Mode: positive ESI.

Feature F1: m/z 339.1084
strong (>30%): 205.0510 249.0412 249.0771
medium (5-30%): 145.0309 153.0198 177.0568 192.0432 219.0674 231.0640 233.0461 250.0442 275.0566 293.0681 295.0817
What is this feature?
Ion formula C16H19O8+; adduct and structure open. Retention 202 s.
Peaks:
m/z 145.0309 C9H5O2+
m/z 153.0198 C7H5O4+
m/z 177.0568 C10H9O3+
m/z 205.0510 C11H9O4+
m/z 219.0674 C12H11O4+
m/z 233.0461 C12H9O5+
m/z 249.0412 C12H9O6+ (C4H10O2 lost)
m/z 249.0771 C13H13O5+ (C3H6O3 lost)
m/z 275.0566 C14H11O6+ (C2H8O2 lost)
m/z 293.0681 C14H13O7+ (C2H6O lost)
m/z 295.0817 C14H15O7+ (C2H4O lost)

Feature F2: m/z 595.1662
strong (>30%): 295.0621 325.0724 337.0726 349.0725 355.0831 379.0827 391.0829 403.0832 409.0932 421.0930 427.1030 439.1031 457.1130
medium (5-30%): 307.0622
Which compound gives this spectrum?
C27H30O15, seen as [M+H]+. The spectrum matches Vicenin 2, OC1C(CO)OC(c2c(O)c(C3OC(CO)C(O)C(O)C3O)c3oc(-c4ccc(O)cc4)cc(=O)c3c2O)C(O)C1O (MSI level 2). The spectrum does not separate it from 5,7-dihydroxy-3-(4-hydroxyphenyl)-6,8-bis[3,4,5-trihydroxy-6-(hydroxymethyl)oxan-2-yl]chromen-4-one (O=c1c(-c2ccc(O)cc2)coc2c(C3OC(CO)C(O)C(O)C3O)c(O)c(C3OC(CO)C(O)C(O)C3O)c(O)c12). Retention 202 s.
Peaks:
m/z 295.0621 C17H11O5+
m/z 307.0622 C18H11O5+
m/z 325.0724 C18H13O6+
m/z 337.0726 C19H13O6+
m/z 355.0831 C19H15O7+
m/z 427.1030 C22H19O9+
m/z 457.1130 C23H21O10+

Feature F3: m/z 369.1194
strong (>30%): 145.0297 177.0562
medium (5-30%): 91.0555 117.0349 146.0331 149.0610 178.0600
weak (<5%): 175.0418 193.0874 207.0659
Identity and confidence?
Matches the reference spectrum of 4-Feruloylquinic acid. Formula C17H20O9, ion [M+H]+, structure COc1cc(C=CC(=O)OC2C(O)CC(O)(C(=O)O)CC2O)ccc1O. Ambiguous: 3-O-Feruloylquinic acid (COc1cc(C=CC(=O)OC2CC(O)(C(=O)O)CC(O)C2O)ccc1O) fits too. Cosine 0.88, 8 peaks. Retention 202 s.
Peaks:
m/z 117.0349 C8H5O+
m/z 145.0297 C9H5O2+
m/z 149.0610 C9H9O2+
m/z 177.0562 C10H9O3+

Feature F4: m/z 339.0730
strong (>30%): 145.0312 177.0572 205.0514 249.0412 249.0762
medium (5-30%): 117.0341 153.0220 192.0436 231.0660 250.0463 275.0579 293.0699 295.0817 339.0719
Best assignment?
Ion C15H15O9+, likely [M+H]+ of C15H14O9; structure open. Retention 203 s.
Peaks:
m/z 117.0341 C8H5O+
m/z 145.0312 C9H5O2+
m/z 177.0572 C10H9O3+
m/z 205.0514 C11H9O4+
m/z 231.0660 C13H11O4+
m/z 249.0412 C12H9O6+ (C3H6O3 lost)
m/z 249.0762 C13H13O5+ (C2H2O4 lost)
m/z 275.0579 C14H11O6+ (CH2O2 + H2O lost)
m/z 293.0699 C14H13O7+ (CH2O2 lost)
m/z 295.0817 C14H15O7+ (CO2 lost)

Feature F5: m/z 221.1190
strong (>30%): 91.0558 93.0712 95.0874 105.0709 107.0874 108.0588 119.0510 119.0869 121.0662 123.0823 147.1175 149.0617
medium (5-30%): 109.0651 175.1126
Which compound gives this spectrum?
Ion formula C13H17O3+; adduct and structure open. Retention 217 s.
Peaks:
m/z 91.0558 C7H7+
m/z 93.0712 C7H9+
m/z 95.0874 C7H11+
m/z 105.0709 C8H9+
m/z 107.0874 C8H11+
m/z 109.0651 C7H9O+
m/z 119.0510 C8H7O+
m/z 119.0869 C9H11+
m/z 121.0662 C8H9O+
m/z 123.0823 C8H11O+ (C5H6O2 lost)
m/z 147.1175 C11H15+ (C2H2O3 lost)
m/z 149.0617 C9H9O2+ (C4H8O lost)
m/z 175.1126 C12H15O+ (CH2O2 lost)

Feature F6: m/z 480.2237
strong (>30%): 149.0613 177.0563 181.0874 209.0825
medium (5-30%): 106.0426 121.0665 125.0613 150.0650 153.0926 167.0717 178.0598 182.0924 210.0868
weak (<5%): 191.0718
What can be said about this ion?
Ion C24H34NO9+, likely [M+NH4]+ of C24H30O9; structure open. Retention 222 s.
Peaks:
m/z 121.0665 C8H9O+
m/z 125.0613 C7H9O2+
m/z 149.0613 C9H9O2+
m/z 153.0926 C9H13O2+
m/z 167.0717 C9H11O3+
m/z 177.0563 C10H9O3+
m/z 181.0874 C10H13O3+
m/z 191.0718 C11H11O3+

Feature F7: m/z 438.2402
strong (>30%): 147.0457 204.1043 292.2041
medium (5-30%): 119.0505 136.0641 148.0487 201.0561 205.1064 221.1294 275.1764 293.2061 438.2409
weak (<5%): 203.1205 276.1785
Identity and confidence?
Level 3: C25H31N3O4 | [M+H]+ | Dicoumaroyl Spermidine or isomer | O=C(C=Cc1ccc(O)cc1)NCCCCNCCCNC(=O)C=Cc1ccc(O)cc1. Retention 230 s.
Peaks:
m/z 119.0505 C8H7O+
m/z 147.0457 C9H7O2+
m/z 203.1205 C12H15N2O+
m/z 204.1043 C12H14NO2+
m/z 221.1294 C12H17N2O2+
m/z 275.1764 C16H23N2O2+
m/z 292.2041 C16H26N3O2+
m/z 438.2409 precursor

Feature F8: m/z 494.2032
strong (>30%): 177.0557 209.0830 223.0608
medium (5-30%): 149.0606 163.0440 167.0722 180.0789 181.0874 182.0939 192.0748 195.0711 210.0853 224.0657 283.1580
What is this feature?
Ion C24H32NO10+, likely [M+NH4]+ of C24H28O10; structure open. Retention 231 s.
Candidates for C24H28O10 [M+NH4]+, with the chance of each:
COc1cc(C(=O)C(COC(C)=O)Oc2c(OC)cc(C)cc2OC)cc(OC)c1OC(C)=O, p=0.08
COc1cc(C(OC(C)=O)C(C)Oc2c(OC)cc(C=CC(=O)O)cc2OC)cc(OC)c1O (in silico), p=0.04
something else, p=0.88
Peaks:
m/z 149.0606 C9H9O2+
m/z 167.0722 C9H11O3+
m/z 177.0557 C10H9O3+
m/z 181.0874 C10H13O3+
m/z 223.0608 C11H11O5+
m/z 283.1580 C15H23O5+

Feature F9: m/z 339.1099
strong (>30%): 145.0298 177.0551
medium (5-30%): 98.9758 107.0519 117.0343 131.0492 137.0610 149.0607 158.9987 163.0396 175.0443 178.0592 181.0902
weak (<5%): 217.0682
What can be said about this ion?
Ion formula C16H19O8+; adduct and structure open. Likely class: Cinnamic acids and derivatives. Retention 232 s.
Peaks:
m/z 107.0519 C7H7O+
m/z 117.0343 C8H5O+
m/z 131.0492 C9H7O+
m/z 137.0610 C8H9O2+
m/z 145.0298 C9H5O2+
m/z 149.0607 C9H9O2+
m/z 163.0396 C9H7O3+
m/z 177.0551 C10H9O3+

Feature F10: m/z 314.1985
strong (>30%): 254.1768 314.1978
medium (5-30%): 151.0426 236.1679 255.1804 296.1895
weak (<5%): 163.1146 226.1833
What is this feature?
Formula C16H27NO5 ([M+H]+), rings plus double bonds: 4. No structure assigned. Retention 235 s.
Peaks:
m/z 226.1833 C13H24NO2+ (C3H4O3 lost)
m/z 236.1679 C14H22NO2+ (C2H6O3 lost)
m/z 254.1768 C14H24NO3+ (C2H4O2 lost)
m/z 296.1895 C16H26NO4+ (H2O lost)
m/z 314.1978 precursor

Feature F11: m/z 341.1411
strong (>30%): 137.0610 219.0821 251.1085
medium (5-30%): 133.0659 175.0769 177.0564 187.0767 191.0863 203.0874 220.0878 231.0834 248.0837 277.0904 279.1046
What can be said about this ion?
Ion formula C20H21O5+; adduct and structure open. Retention 240 s.
Peaks:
m/z 133.0659 C9H9O+
m/z 137.0610 C8H9O2+
m/z 175.0769 C11H11O2+
m/z 177.0564 C10H9O3+
m/z 187.0767 C12H11O2+
m/z 191.0863 C15H11+
m/z 203.0874 C16H11+
m/z 219.0821 C16H11O+
m/z 231.0834 C17H11O+
m/z 251.1085 C17H15O2+ (C3H6O3 lost)
m/z 277.0904 C18H13O3+ (C2H8O2 lost)
m/z 279.1046 C18H15O3+ (C2H6O2 lost)

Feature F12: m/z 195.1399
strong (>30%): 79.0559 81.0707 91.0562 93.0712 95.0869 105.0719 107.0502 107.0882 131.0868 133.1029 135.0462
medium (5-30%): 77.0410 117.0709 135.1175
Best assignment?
Ion formula C12H19O2+; adduct and structure open. Retention 243 s.
Peaks:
m/z 77.0410 C6H5+
m/z 79.0559 C6H7+
m/z 81.0707 C6H9+
m/z 91.0562 C7H7+
m/z 93.0712 C7H9+
m/z 95.0869 C7H11+
m/z 105.0719 C8H9+ (C4H10O2 lost)
m/z 107.0502 C7H7O+ (C5H12O lost)
m/z 107.0882 C8H11+ (C4H8O2 lost)
m/z 117.0709 C9H9+ (C3H10O2 lost)
m/z 131.0868 C10H11+ (C2H8O2 lost)
m/z 133.1029 C10H13+ (C2H6O2 lost)
m/z 135.1175 C10H15+ (C2H4O2 lost)

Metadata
Species: Zea mays
MS platform: maXis
Preparation in this study: Foodomics extraction protocol for silage samples; LC-MS on a maXis QTOF instrument.
Material: corn silage
Treatment: before ensiling
Title: Corn silage samples 2017-2018
